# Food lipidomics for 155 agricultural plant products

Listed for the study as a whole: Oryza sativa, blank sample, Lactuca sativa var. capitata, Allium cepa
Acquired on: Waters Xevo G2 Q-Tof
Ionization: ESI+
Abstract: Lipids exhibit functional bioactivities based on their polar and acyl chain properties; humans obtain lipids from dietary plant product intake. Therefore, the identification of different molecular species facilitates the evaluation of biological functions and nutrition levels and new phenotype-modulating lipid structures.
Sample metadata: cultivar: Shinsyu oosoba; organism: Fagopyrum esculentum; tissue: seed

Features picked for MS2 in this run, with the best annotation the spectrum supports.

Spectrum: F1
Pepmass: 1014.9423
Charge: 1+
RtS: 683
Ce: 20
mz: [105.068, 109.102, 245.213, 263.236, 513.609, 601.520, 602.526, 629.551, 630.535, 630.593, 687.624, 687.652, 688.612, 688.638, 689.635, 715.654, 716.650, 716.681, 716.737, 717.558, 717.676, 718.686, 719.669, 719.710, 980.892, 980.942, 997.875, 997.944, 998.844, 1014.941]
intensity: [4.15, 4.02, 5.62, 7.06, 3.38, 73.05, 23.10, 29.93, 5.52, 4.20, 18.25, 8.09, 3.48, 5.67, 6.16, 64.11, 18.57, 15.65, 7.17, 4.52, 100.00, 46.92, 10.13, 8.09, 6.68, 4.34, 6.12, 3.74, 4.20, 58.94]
triacylglycerol; TG 62:3; C65H120O6; [M+NH4]+.
Annotated peaks: 1014.941 C65H124NO6+ (precursor); 717.676 C47H89O4+; 687.652 C42H87O6+; 687.624 C45H83O4+; 629.551 C41H73O4+; 601.520 C39H69O4+; 263.236 C18H31O+; 109.102 C8H13+

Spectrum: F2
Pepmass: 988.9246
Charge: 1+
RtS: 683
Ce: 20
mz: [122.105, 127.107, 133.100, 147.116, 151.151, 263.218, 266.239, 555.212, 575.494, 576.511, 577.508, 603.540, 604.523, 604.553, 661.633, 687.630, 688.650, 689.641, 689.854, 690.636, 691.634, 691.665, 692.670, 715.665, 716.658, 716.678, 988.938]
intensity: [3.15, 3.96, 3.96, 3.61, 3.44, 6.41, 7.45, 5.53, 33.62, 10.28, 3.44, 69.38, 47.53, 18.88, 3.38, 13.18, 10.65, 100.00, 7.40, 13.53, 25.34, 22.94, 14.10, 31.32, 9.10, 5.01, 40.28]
The ion is C63H122NO6+. Class: Glycerolipids. Confidence 0.98.
Annotated peaks: 988.938 C63H122NO6+ (precursor); 716.678 C43H90NO6+; 716.658 C46H86NO4+; 690.636 C44H84NO4+; 689.641 C45H85O4+; 688.650 C41H86NO6+; 687.630 C45H83O4+; 604.553 C35H74NO6+; 576.511 C37H68O4+•; 575.494 C36H65NO4+•

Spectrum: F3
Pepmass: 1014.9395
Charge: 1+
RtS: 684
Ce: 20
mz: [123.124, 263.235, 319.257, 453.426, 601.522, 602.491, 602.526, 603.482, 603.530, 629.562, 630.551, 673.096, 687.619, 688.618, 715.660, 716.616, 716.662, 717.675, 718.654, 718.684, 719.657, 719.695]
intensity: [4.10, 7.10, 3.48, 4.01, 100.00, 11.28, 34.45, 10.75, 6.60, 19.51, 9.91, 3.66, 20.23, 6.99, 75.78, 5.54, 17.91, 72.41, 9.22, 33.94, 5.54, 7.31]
The ion is C65H124NO6+. Class: Glycerolipids. Confidence 0.98.
Annotated peaks: 719.695 C47H91O4+; 719.657 C46H87O5+; 717.675 C47H89O4+; 716.616 C45H82NO5+; 715.660 C47H87O4+; 687.619 C44H81NO4+•; 602.491 C38H66O5+•; 601.522 C39H69O4+; 263.235 C18H31O+

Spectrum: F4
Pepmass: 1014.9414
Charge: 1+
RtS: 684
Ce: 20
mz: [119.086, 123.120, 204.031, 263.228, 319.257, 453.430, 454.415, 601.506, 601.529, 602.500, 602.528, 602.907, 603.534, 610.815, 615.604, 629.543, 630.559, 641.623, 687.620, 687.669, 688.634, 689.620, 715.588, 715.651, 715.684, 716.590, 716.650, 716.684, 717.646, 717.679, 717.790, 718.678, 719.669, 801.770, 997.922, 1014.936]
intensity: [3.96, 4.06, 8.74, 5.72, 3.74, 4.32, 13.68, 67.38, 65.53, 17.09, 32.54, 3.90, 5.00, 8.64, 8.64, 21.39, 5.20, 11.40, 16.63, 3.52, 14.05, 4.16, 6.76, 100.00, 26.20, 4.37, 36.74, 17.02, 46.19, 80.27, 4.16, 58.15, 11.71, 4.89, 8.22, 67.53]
The ion is C65H124NO6+. Class: Glycerolipids. Confidence 0.93.
Annotated peaks: 1014.936 C65H124NO6+ (precursor); 997.922 C65H121O6+ loss of NH3; 801.770 C53H101O4+; 717.679 C47H89O4+; 715.651 C46H85NO4+•; 688.634 C45H84O4+•; 687.620 C44H81NO4+•; 641.623 C44H81O2+; 615.604 C42H79O2+; 602.528 C39H70O4+•; 601.506 C38H67NO4+•; 454.415 C32H54O+•; 453.430 C29H57O3+

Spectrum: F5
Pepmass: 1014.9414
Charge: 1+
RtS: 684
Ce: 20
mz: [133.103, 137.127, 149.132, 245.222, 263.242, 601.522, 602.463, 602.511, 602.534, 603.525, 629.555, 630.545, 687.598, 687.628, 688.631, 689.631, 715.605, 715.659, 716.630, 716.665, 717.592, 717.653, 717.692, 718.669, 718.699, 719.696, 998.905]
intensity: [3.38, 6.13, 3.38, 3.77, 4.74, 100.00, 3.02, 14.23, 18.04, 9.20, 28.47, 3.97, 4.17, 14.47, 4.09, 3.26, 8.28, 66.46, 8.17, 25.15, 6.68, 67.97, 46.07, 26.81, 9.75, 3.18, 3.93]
The ion is C65H124NO6+. Confidence 0.94.
Annotated peaks: 718.669 C46H88NO4+; 715.659 C47H87O4+; 687.628 C45H83O4+; 602.534 C35H72NO6+; 602.511 C38H68NO4+; 601.522 C39H69O4+

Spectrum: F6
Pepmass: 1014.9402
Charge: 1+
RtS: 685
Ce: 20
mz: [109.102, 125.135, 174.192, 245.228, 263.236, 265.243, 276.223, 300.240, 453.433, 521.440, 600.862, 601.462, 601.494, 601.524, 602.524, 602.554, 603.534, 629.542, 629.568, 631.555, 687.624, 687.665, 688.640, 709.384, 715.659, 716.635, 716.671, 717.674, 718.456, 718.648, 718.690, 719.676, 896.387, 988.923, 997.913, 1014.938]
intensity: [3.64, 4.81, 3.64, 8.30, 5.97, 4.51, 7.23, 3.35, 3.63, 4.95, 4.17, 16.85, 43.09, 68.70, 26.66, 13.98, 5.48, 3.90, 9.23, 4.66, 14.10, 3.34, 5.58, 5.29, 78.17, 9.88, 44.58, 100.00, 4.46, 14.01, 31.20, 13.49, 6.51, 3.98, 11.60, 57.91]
The ion is C65H124NO6+. Class: Glycerolipids. Confidence 0.96.
Annotated peaks: 1014.938 C65H124NO6+ (precursor); 997.913 C65H121O6+ loss of NH3; 718.648 C46H86O5+•; 717.674 C47H89O4+; 716.671 C47H88O4+•; 715.659 C47H87O4+; 629.568 C38H77O6+; 603.534 C39H71O4+; 602.554 C39H72NO3+; 602.524 C39H70O4+•; 263.236 C18H31O+

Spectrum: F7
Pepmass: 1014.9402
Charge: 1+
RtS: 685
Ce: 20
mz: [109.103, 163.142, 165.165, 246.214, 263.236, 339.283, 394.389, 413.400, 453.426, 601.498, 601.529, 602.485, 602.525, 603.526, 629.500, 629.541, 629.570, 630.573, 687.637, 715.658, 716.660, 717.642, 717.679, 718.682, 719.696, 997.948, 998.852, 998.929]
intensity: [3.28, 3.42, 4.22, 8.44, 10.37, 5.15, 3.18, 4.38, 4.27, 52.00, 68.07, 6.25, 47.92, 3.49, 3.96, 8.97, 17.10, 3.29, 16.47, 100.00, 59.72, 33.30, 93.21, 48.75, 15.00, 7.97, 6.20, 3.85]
The ion is C65H124NO6+. Class: Glycerolipids. Confidence 0.99.
Annotated peaks: 719.696 C47H91O4+; 717.679 C47H89O4+; 717.642 C46H85O5+; 715.658 C47H87O4+; 629.570 C38H77O6+; 602.525 C39H70O4+•; 413.400 C26H53O3+; 263.236 C18H31O+

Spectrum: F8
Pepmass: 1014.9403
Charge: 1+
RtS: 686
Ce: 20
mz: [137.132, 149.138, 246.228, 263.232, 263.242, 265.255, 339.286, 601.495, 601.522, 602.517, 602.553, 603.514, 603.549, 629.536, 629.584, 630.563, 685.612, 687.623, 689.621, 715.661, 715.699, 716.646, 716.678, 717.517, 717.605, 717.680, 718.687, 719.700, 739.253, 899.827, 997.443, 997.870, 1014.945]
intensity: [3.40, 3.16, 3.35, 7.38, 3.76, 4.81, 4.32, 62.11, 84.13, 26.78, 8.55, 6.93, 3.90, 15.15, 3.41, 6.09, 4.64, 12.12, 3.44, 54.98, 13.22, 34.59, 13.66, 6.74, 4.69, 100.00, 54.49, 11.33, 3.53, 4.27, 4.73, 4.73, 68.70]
The ion is C65H124NO6+. Confidence 0.98.
Annotated peaks: 1014.945 C65H124NO6+ (precursor); 717.680 C47H89O4+; 717.605 C45H81O6+; 716.678 C43H90NO6+; 715.699 C48H91O3+; 715.661 C47H87O4+; 685.612 C45H81O4+; 630.563 C37H76NO6+; 629.536 C40H71NO4+•; 602.553 C39H72NO3+; 602.517 C38H68NO4+; 601.522 C39H69O4+

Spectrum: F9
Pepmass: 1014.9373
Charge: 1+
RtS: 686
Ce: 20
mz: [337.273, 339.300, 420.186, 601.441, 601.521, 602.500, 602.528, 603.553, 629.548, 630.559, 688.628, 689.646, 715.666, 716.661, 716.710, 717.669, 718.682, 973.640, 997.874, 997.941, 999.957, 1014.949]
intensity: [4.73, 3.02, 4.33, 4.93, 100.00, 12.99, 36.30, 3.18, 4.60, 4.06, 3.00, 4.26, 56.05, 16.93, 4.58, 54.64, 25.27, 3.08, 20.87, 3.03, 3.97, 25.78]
The ion is C65H124NO6+. Class: Glycerolipids. Confidence 0.98.
Annotated peaks: 1014.949 C65H124NO6+ (precursor); 689.646 C45H85O4+; 629.548 C41H73O4+; 602.528 C39H70O4+•; 601.521 C39H69O4+; 337.273 C21H37O3+

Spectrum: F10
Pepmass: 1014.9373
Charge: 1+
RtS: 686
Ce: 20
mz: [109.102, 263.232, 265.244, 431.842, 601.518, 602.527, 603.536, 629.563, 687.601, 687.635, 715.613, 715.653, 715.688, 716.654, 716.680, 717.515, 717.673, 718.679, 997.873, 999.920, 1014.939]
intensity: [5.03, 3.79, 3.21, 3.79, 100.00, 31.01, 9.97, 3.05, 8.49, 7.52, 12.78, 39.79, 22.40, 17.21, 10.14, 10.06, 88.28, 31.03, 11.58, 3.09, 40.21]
The ion is C65H124NO6+. Confidence 0.98.
Annotated peaks: 1014.939 C65H124NO6+ (precursor); 717.673 C47H89O4+; 716.680 C43H90NO6+; 715.688 C47H89NO3+•; 715.613 C45H81NO5+•; 603.536 C39H71O4+; 602.527 C39H70O4+•; 601.518 C39H69O4+; 109.102 C8H13+

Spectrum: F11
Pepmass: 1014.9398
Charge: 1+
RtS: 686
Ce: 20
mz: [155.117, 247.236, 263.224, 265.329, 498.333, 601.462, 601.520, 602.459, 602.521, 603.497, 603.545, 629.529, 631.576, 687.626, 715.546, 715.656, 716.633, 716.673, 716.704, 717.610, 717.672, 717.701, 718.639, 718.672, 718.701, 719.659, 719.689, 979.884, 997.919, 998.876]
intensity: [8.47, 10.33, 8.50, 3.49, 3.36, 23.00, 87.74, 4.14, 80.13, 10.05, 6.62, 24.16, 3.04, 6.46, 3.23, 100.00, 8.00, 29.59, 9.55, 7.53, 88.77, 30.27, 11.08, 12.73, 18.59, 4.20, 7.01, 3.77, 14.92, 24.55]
The ion is C65H124NO6+. Confidence 0.95.
Annotated peaks: 997.919 C65H121O6+ loss of NH3; 719.689 C47H91O4+; 719.659 C46H87O5+; 718.639 C45H84NO5+; 717.672 C47H89O4+; 716.673 C43H90NO6+; 715.656 C47H87O4+; 687.626 C45H83O4+; 603.497 C38H67O5+; 601.520 C39H69O4+

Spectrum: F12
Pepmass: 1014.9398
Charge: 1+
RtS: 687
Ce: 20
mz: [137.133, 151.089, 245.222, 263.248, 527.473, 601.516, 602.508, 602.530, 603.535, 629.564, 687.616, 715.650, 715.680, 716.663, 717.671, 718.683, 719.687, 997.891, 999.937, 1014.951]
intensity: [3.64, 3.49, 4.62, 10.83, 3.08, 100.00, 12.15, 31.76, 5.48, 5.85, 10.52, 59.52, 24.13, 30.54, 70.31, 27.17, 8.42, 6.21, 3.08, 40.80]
The ion is C65H124NO6+. Confidence 1.00.
Annotated peaks: 1014.951 C65H124NO6+ (precursor); 715.680 C44H91O6+; 715.650 C46H85NO4+•; 687.616 C44H81NO4+•; 602.530 C39H70O4+•; 601.516 C39H69O4+

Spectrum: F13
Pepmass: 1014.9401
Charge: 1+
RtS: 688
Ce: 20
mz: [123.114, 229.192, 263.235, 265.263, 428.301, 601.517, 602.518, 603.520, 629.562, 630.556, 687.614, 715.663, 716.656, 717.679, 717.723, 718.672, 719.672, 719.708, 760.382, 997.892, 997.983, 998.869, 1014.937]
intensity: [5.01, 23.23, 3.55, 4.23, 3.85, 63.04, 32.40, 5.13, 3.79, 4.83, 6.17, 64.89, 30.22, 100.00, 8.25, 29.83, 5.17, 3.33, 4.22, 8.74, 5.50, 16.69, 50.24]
The ion is C65H124NO6+. Confidence 0.98.
Annotated peaks: 1014.937 C65H124NO6+ (precursor); 718.672 C46H88NO4+; 717.679 C47H89O4+; 716.656 C46H86NO4+; 715.663 C47H87O4+; 602.518 C38H68NO4+; 601.517 C39H69O4+

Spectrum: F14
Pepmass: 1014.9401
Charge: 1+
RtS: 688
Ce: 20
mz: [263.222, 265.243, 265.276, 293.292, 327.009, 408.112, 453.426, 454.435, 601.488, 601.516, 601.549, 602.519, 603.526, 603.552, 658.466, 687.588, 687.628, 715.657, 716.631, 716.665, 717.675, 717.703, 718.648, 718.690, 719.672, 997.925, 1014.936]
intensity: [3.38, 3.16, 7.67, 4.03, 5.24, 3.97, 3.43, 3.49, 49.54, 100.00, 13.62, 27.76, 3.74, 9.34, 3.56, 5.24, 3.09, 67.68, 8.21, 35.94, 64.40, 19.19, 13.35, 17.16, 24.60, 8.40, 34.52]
triacylglycerol; TG 62:3; C65H120O6; [M+NH4]+.
Annotated peaks: 1014.936 C65H124NO6+ (precursor); 718.648 C46H86O5+•; 717.675 C47H89O4+; 716.665 C47H88O4+•; 715.657 C47H87O4+; 601.516 C39H69O4+
